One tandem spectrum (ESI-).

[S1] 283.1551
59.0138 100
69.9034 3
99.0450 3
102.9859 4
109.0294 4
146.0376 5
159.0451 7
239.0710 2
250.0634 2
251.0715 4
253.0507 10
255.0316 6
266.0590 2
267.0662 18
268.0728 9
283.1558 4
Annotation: C15H23O5-; most likely C15H24O5 as [M-H]-. No structure assigned. Collision energy 27.5.
Peaks: 59.0138: C2H3O2-; 283.1558: C15H23O5- (precursor)

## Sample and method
Study organism: Perilla frutescens
MS platform: Q Exactive
Data set: Reference metabolome of Perilla frutescens, several tissues, redundant spectra removed
